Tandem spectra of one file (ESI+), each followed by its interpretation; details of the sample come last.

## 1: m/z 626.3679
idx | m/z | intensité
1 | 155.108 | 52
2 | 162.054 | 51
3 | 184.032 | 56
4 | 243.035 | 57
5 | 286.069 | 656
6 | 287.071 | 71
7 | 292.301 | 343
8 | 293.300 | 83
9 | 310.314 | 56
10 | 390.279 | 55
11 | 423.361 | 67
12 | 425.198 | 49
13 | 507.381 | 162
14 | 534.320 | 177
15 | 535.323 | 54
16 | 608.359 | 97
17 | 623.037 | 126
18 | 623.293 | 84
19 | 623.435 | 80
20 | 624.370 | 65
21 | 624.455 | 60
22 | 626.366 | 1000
Main product ions: 534.320 C26H49NO8P+, 507.381 C27H56O6P+, 292.301 C20H38N+, 286.069 C8H17NO8P+. Formula C29H56NO11P ([M+H]+), rings plus double bonds: 3. No structure assigned. Retention time: 451 s.

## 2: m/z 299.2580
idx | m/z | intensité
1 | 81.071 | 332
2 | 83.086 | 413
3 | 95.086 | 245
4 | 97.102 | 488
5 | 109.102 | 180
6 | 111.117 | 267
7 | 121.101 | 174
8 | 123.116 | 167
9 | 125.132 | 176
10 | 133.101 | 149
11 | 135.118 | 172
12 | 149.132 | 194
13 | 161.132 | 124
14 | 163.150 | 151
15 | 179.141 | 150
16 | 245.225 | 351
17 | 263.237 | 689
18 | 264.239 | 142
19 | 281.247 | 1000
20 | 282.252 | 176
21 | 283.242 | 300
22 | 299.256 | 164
Composition C18H35O3+; not identified further. (p = 1.00). Retention time: 444 s.

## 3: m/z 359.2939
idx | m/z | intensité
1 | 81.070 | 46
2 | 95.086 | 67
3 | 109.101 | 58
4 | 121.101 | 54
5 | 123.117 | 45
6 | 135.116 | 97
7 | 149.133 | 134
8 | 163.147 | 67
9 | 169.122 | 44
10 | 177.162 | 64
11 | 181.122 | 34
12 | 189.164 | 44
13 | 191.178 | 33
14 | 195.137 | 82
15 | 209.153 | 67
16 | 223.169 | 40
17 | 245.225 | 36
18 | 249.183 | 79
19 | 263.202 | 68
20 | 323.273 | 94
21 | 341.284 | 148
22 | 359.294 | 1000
Main product ions: 341.284 C24H37O+, 323.273 C24H35+, 149.133 C11H17+, 135.116 C10H15+. Composition C24H39O2+; not identified further. Class: Steroids and steroid derivatives. (p = 1.00). Retention time: 466 s.

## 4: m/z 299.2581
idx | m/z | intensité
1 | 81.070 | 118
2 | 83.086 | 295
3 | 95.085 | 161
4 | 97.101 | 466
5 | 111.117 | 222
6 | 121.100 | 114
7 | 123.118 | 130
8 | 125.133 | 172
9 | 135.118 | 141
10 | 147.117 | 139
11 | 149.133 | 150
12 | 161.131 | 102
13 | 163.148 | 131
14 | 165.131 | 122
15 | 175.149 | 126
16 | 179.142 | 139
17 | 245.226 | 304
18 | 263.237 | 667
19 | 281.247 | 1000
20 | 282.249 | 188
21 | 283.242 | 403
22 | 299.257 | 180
Composition C18H35O3+; not identified further. (p = 1.00). Retention time: 443 s.

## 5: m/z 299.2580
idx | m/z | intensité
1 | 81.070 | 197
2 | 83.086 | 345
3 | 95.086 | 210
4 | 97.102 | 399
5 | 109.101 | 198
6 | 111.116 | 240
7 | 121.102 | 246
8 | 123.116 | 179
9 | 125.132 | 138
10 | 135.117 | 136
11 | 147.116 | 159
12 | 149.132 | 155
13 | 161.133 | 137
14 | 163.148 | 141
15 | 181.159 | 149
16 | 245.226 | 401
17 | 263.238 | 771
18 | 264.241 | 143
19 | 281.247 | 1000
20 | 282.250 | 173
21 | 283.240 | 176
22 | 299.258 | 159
Composition C18H35O3+; not identified further. (p = 1.00). Retention time: 445 s.

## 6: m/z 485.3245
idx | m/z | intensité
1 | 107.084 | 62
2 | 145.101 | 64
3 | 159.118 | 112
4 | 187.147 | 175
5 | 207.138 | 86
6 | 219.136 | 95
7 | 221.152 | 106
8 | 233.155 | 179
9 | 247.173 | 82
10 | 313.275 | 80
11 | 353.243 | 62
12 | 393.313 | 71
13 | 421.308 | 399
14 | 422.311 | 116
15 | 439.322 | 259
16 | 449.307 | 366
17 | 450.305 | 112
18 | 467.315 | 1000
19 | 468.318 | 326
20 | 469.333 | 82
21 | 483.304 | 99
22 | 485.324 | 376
Main product ions: 467.315 C30H43O4+, 421.308 C29H41O2+. Composition C30H45O5+; not identified further. (p = 0.91). Retention time: 434 s.

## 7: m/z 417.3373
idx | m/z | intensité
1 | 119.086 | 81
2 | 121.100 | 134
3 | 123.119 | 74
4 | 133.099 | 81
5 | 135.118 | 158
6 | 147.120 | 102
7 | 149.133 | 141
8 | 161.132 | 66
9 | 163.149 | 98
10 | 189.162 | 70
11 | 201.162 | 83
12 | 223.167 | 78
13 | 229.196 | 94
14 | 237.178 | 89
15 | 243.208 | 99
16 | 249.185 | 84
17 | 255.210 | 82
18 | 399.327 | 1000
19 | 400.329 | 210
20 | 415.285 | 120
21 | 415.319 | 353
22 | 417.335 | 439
Assigned ions: 399.327 C27H43O2+, 229.196 C17H25+, 163.149 C12H19+, 149.133 C11H17+, 135.118 C10H15+, 121.100 C9H13+. Composition C27H45O3+; not identified further. Class: Steroids and steroid derivatives. (p = 1.00). Retention time: 464 s.
Possible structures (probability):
  3beta,7beta-Dihydroxy-5beta-cholestan-26-oic acid, CC(CCCC(C)C1CCC2C3C(O)CC4CC(O)CCC4(C)C3CCC12C)C(=O)O as [M+H-H2O]+ (14%)
  3beta,12alpha-Dihydroxy-5beta-cholestan-26-oic acid, CC(CCCC(C)C1CCC2C3CCC4CC(O)CCC4(C)C3CC(O)C12C)C(=O)O as [M+H-H2O]+ (5%)
  3-hydroxy-5-cholestenoic acid, CC(CCCC(C)C1CCC2C3CC=C4CC(O)CCC4(C)C3CCC12C)C(=O)O as [M+H]+ (4%)
  other (77%)

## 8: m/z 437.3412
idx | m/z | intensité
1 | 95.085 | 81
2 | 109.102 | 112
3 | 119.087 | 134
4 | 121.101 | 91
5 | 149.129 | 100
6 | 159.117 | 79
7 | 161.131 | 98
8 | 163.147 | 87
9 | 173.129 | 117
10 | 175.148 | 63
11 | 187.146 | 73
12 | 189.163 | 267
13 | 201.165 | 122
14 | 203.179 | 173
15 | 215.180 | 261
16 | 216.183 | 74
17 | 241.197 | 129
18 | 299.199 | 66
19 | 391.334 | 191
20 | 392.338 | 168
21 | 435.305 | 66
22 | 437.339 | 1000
Composition C30H45O2+; not identified further. Class: Prenol lipids. (p = 1.00). Retention time: 434 s.

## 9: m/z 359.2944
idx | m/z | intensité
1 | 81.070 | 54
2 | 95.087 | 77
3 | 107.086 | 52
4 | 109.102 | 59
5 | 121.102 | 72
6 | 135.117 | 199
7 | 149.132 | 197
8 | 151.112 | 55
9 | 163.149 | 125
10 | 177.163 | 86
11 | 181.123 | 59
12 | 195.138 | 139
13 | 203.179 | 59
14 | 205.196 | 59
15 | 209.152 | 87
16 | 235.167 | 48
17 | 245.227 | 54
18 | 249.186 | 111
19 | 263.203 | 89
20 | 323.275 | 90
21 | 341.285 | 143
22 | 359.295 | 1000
Composition C24H39O2+; not identified further. Class: Steroids and steroid derivatives. (p = 1.00). Retention time: 467 s.

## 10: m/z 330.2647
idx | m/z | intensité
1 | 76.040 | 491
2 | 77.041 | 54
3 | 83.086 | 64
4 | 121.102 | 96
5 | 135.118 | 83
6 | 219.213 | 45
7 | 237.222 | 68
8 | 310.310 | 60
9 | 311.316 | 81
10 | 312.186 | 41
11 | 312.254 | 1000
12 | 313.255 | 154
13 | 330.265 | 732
Tentative: 3-hydroxyhexadecanoyl glycine (C18H35NO4, [M+H]+), CCCCCCCCCCCCCC(O)CC(=O)NCC(=O)O, or a close isomer. Branching and double-bond position are not determined by this spectrum. Belongs to Organic acids and derivatives > Carboxylic acids and derivatives. Retention time: 450 s.

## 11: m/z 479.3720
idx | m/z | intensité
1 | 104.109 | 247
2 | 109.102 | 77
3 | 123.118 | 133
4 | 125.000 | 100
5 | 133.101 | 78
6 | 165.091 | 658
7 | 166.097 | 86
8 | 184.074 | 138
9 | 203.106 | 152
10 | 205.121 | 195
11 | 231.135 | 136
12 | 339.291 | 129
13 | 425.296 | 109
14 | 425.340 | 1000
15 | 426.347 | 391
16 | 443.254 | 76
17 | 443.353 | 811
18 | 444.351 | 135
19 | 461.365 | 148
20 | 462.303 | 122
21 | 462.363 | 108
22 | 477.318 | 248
Assigned ions: 443.353 C29H47O3+, 425.340 C29H45O2+, 165.091 C10H13O2+. Composition C29H51O5+; not identified further. (p = 0.98). Retention time: 450 s.

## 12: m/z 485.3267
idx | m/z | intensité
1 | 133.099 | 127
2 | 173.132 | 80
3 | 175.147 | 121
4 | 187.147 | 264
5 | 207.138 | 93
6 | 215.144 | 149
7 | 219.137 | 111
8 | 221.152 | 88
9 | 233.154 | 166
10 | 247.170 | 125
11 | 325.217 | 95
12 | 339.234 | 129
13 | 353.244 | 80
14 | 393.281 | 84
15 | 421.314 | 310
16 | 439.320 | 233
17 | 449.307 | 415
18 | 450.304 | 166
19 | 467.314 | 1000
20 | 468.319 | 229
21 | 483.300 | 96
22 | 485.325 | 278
Composition C30H45O5+; not identified further. (p = 0.99). Retention time: 433 s.

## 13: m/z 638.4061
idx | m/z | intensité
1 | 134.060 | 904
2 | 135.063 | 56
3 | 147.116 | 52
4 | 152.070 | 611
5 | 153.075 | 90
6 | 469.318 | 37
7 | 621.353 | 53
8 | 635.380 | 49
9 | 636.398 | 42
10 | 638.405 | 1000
Likely formula C38H55NO7 ([M+H]+, ion C38H56NO7+). Class: Prenol lipids. (p = 0.92). Retention time: 437 s.
Possible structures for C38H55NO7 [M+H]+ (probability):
  CNc1ccccc1C(=O)OC1CC2(C)C(O)CC3(C)C(C(=O)CC4C5(C)CCC(O)C(C)(CO)C5CCC43C)C2CC1(C)C=O (44%)
  CNc1ccccc1C(=O)OC1CC2(C)C(O)CC3(C)C4(C)CCC5C(C)(CO)C(O)CCC5(C)C4CC4OC43C2CC1(C)C=O (18%)
  other (38%)

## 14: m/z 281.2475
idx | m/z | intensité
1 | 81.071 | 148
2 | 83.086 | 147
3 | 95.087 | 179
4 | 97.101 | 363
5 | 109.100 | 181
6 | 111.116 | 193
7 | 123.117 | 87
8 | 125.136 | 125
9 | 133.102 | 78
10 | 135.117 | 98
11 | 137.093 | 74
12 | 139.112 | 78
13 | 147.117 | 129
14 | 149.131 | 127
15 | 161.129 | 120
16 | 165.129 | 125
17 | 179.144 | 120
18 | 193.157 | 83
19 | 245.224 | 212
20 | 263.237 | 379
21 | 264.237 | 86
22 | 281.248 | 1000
Composition C18H33O2+; not identified further. Class: Fatty Acyls. (p = 1.00). Retention time: 445 s.

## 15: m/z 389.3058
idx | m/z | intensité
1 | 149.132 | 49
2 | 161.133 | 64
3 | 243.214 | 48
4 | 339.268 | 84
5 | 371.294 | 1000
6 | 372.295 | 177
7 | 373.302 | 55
Composition C25H41O3+; not identified further. Class: Steroids and steroid derivatives. (p = 1.00). Retention time: 465 s.

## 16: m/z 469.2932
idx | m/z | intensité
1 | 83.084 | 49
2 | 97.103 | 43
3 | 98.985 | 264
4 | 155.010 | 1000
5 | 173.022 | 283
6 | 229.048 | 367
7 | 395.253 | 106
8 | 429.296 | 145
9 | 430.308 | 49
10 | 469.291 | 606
Main product ions: 229.048 C6H14O7P+, 173.022 C3H10O6P+, 155.010 C3H8O5P+. [M+H]+ of LPG O-16:1, C22H45O8P. (p = 0.92). Retention time: 467 s.

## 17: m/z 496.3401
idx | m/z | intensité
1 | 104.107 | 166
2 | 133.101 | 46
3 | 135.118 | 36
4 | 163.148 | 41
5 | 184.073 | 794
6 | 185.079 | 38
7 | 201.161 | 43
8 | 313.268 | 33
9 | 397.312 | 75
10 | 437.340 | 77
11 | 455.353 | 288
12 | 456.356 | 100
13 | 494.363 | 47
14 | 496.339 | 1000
lysophosphatidylcholine; LPC 16:0; C24H50NO7P; [M+H]+. Retention time: 436 s.

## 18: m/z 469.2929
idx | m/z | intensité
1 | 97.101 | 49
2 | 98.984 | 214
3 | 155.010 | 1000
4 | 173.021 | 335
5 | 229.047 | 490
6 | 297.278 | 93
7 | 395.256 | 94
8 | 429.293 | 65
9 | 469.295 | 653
[M+H]+ of LPG O-16:1, C22H45O8P. (p = 0.94). Retention time: 468 s.

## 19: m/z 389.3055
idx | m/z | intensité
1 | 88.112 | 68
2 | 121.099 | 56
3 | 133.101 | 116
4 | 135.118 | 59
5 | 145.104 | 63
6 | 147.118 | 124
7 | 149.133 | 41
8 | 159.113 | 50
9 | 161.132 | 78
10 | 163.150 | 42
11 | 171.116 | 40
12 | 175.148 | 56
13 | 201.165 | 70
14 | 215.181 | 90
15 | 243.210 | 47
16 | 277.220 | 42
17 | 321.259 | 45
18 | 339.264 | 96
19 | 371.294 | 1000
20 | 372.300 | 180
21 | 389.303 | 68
Fragment formulas: 371.294 C25H39O2+, 215.181 C16H23+, 147.118 C11H15+, 133.101 C10H13+. Composition C25H41O3+; not identified further. Class: Steroids and steroid derivatives. (p = 1.00). Retention time: 468 s.

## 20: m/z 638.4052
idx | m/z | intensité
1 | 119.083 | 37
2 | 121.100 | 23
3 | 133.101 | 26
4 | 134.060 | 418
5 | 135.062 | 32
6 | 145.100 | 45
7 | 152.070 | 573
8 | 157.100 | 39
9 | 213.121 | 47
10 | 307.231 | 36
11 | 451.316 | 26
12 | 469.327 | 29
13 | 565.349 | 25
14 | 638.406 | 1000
Likely formula C38H55NO7 ([M+H]+, ion C38H56NO7+). Class: Prenol lipids. (p = 0.92). Retention time: 436 s.
Possible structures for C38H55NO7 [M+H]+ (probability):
  CNc1ccccc1C(=O)OC1CC2(C)C(O)CC3(C)C(C(=O)CC4C5(C)CCC(O)C(C)(CO)C5CCC43C)C2CC1(C)C=O (44%)
  CNc1ccccc1C(=O)OC1CC2(C)C(O)CC3(C)C4(C)CCC5C(C)(CO)C(O)CCC5(C)C4CC4OC43C2CC1(C)C=O (18%)
  other (38%)

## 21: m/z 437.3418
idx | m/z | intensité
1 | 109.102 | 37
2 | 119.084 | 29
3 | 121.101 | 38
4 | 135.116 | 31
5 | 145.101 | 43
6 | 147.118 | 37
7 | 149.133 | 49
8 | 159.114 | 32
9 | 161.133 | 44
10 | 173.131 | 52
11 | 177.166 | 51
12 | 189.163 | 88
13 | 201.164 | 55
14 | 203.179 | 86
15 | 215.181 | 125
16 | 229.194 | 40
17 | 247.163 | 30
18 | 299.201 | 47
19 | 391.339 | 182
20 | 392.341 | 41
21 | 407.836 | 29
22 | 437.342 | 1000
Composition C30H45O2+; not identified further. Class: Prenol lipids. (p = 1.00). Retention time: 437 s.

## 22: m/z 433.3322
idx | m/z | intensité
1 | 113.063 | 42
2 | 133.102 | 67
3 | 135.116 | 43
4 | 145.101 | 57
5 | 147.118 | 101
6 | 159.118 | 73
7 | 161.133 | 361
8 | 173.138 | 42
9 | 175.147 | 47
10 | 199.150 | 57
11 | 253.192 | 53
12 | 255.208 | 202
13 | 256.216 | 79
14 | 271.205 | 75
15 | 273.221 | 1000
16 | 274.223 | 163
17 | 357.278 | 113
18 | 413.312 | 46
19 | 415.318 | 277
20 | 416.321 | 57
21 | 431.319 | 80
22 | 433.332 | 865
Composition C27H45O4+; not identified further. (p = 1.00). Retention time: 459 s.

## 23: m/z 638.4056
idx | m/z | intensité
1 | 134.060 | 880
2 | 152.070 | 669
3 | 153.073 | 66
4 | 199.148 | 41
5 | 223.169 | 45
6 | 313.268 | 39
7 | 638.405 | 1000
Likely formula C38H55NO7 ([M+H]+, ion C38H56NO7+). Class: Prenol lipids. (p = 0.94). Retention time: 436 s.
Possible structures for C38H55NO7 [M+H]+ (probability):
  CNc1ccccc1C(=O)OC1CC2(C)C(O)CC3(C)C(C(=O)CC4C5(C)CCC(O)C(C)(CO)C5CCC43C)C2CC1(C)C=O (44%)
  CNc1ccccc1C(=O)OC1CC2(C)C(O)CC3(C)C4(C)CCC5C(C)(CO)C(O)CCC5(C)C4CC4OC43C2CC1(C)C=O (18%)
  other (38%)

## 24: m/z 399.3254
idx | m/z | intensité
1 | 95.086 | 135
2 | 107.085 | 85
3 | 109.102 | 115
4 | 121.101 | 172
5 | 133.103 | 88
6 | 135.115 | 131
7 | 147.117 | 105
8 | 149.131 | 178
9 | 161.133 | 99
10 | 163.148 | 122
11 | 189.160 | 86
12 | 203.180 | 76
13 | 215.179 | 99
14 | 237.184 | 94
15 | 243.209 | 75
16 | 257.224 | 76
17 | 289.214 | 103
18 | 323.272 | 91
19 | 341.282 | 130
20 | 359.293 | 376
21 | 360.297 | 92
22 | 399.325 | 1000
Fragments: 359.293 C24H39O2+, 341.282 C24H37O+, 163.148 C12H19+, 121.101 C9H13+, 109.102 C8H13+, 95.086 C7H11+. Composition C27H43O2+; not identified further. Class: Steroids and steroid derivatives. (p = 0.96). Retention time: 465 s.

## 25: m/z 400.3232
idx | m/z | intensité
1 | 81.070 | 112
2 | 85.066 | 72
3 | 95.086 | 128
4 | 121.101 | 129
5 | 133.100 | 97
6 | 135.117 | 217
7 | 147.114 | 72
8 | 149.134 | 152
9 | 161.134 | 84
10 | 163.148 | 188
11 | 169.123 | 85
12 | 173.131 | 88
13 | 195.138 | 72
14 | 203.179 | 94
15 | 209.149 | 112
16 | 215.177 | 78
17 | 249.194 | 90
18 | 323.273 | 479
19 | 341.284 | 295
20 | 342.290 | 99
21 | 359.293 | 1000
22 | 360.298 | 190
Composition C26H42NO2+; not identified further. Class: Steroids and steroid derivatives. (p = 0.97). Retention time: 467 s.

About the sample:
Organism or sample type: Mus musculus
Mass spectrometer: maXis
Study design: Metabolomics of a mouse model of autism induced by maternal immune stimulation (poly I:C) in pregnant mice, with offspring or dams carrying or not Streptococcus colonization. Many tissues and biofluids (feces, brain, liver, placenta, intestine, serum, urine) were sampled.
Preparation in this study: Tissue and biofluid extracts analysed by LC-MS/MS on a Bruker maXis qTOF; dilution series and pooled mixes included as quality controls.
Treatment: poly I:C, Streptococcus
Material: cecum
Dataset: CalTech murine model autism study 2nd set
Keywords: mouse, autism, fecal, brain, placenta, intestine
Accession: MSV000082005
